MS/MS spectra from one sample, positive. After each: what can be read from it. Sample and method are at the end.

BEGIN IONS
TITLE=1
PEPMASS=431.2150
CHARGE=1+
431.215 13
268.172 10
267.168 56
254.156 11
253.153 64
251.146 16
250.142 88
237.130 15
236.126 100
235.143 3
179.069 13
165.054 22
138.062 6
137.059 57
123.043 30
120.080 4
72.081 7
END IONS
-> Ion C23H31N2O6+, likely [M+H]+ of C23H30N2O6; structure open. Likely class: Phenols. It comes off at 212 s.
Annotated peaks: 72.081 = C4H10N+; 120.080 = C8H10N+; 123.043 = C7H7O2+; 137.059 = C8H9O2+; 165.054 = C9H9O3+; 179.069 = C10H11O3+; 236.126 = C13H18NO3+; 250.142 = C14H20NO3+; 253.153 = C13H21N2O3+; 267.168 = C14H23N2O3+; 431.215 = C23H31N2O6+ (precursor)
Possible structures for C23H30N2O6 [M+H]+ (probability): COc1cc(CCC(=O)NCCCCNC(=O)CCc2ccc(O)c(O)c2)ccc1O (in silico) 20%; COc1ccc(CCC(=O)NCCCCNC(=O)CCc2ccc(O)c(O)c2)cc1O (in silico) 3%; other 77%

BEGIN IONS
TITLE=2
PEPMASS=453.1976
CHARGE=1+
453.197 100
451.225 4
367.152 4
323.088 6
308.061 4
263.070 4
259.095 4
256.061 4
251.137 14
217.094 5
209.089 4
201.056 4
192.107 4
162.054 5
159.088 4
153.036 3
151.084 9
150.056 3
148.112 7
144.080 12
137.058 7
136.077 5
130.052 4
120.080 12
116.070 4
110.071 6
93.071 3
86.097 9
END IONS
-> Ion C23H30N2NaO6+, likely [M+Na]+ of C23H30N2O6; structure open. Likely class: Phenols. This ion alone may not settle the call. It comes off at 214 s.
Annotated peaks: 86.097 = C5H12N+; 116.070 = C5H10NO2+; 120.080 = C8H10N+; 130.052 = C8H6N2+•; 137.058 = C6H10NaO2+; 144.080 = C10H10N+; 148.112 = C10H14N+; 151.084 = C6H12N2NaO+; 159.088 = C8H12N2Na+; 162.054 = C9H8NO2+; 209.089 = C8H14N2NaO3+; 217.094 = C10H14N2NaO2+; 259.095 = C15H15O4+; 323.088 = C17H16NaO5+; 453.197 = C23H30N2NaO6+ (precursor)

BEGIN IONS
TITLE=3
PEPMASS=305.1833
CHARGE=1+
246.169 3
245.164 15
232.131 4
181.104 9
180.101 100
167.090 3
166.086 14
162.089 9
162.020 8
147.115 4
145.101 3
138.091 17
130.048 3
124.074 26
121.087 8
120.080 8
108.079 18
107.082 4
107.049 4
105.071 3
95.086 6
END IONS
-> The ion is C17H25N2O3+. It comes off at 231 s.
Annotated peaks: 95.086 = C7H11+; 107.049 = C7H7O+; 120.080 = C8H10N+; 138.091 = C8H12NO+; 166.086 = C9H12NO2+; 180.101 = C10H14NO2+; 245.164 = C15H21N2O+ (loss of C2H4O2)

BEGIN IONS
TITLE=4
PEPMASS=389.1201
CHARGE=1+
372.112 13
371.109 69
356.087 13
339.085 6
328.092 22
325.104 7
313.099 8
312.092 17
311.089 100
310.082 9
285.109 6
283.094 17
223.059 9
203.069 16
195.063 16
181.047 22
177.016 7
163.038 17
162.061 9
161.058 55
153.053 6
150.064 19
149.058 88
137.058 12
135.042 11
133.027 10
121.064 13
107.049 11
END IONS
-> Ion C20H21O8+, likely [M+H]+ of C20H20O8; structure open. It comes off at 252 s.
Annotated peaks: 107.049 = C7H7O+; 121.064 = C8H9O+; 149.058 = C9H9O2+; 161.058 = C10H9O2+; 163.038 = C9H7O3+; 203.069 = C12H11O3+; 223.059 = C11H11O5+; 283.094 = C17H15O4+; 311.089 = C18H15O5+ (loss of C2H6O3); 328.092 = C18H16O6+•; 339.085 = C19H15O6+ (loss of CH6O2); 356.087 = C19H16O7+•; 371.109 = C20H19O7+ (loss of H2O)

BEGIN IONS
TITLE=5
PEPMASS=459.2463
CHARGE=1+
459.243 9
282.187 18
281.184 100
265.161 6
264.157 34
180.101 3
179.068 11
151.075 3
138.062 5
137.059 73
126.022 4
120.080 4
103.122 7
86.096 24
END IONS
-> Ion C25H35N2O6+, likely [M+H]+ of C25H34N2O6; structure open. Likely class: Phenols. It comes off at 243 s.
Annotated peaks: 86.096 = C5H12N+; 103.122 = C5H15N2+; 120.080 = C8H10N+; 137.059 = C8H9O2+; 281.184 = C15H25N2O3+; 459.243 = C25H35N2O6+ (precursor)
Possible structures for C25H34N2O6 [M+H]+ (probability): COc1cc(CCC(=O)NCCCCCNC(=O)CCc2ccc(O)c(OC)c2)ccc1O (in silico) 18%; COc1ccc(CCC(=O)NCCCCCNC(=O)CCc2ccc(OC)c(O)c2)cc1O (in silico) 3%; other 79%

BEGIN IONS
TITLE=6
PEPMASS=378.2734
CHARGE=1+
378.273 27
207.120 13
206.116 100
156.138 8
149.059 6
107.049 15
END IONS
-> Ion C21H36N3O3+, likely [M+H]+ of C21H35N3O3; structure open. Likely class: Phenols. It comes off at 203 s.
Annotated peaks: 107.049 = C7H7O+; 149.059 = C9H9O2+; 156.138 = C9H18NO+; 206.116 = C12H16NO2+; 378.273 = C21H36N3O3+ (precursor)
Possible structures for C21H35N3O3 [M+H]+ (probability): CCCCC(=O)NCCCCNCCCNC(=O)CCc1ccc(O)cc1 (in silico) 14%; other 86%

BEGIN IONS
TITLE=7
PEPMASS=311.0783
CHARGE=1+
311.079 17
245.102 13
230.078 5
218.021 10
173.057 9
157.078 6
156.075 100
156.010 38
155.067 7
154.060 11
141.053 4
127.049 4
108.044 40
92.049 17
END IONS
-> [M+H]+, C12H14N4O4S, n1c(OC)cc(NS(=O)(=O)c2ccc(N)cc2)nc1OC, Sulfadimethoxine [level 2] The spectrum does not separate it from Sulfadoxine (COc1ncnc(NS(=O)(=O)c2ccc(N)cc2)c1OC). (Benzenoids > Benzene and substituted derivatives). It comes off at 240 s.
Annotated peaks: 92.049 = C6H6N+; 108.044 = C6H6NO+; 127.049 = C5H7N2O2+; 154.060 = C6H8N3O2+; 156.010 = C6H6NO2S+; 156.075 = C6H10N3O2+; 218.021 = C6H8N3O4S+ (loss of C6H7N); 245.102 = C12H13N4O2+ (loss of H2O2S); 311.079 = C12H15N4O4S+ (precursor)

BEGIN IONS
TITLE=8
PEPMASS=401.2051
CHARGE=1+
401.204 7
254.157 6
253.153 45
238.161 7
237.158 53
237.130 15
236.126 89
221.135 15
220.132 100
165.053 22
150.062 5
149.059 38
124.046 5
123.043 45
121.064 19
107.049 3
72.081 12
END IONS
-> Ion C22H29N2O5+, likely [M+H]+ of C22H28N2O5; structure open. Likely class: Phenols. It comes off at 215 s.
Annotated peaks: 72.081 = C4H10N+; 121.064 = C8H9O+; 123.043 = C7H7O2+; 149.059 = C9H9O2+; 165.053 = C9H9O3+; 220.132 = C13H18NO2+; 236.126 = C13H18NO3+; 237.158 = C13H21N2O2+; 253.153 = C13H21N2O3+; 401.204 = C22H29N2O5+ (precursor)
Possible structures for C22H28N2O5 [M+H]+ (probability): O=C(CCc1ccc(O)cc1)NCCCCNC(=O)CCc1ccc(O)c(O)c1 (in silico) 21%; other 79%

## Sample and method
Sample origin: Mus musculus
Instrument: maXis
Preparation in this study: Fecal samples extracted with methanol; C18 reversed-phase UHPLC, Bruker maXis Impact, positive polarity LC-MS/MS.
Extract: methanol
Material: feces
Method: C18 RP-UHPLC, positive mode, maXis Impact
Data set: SEED Mouse Fecal
Accession: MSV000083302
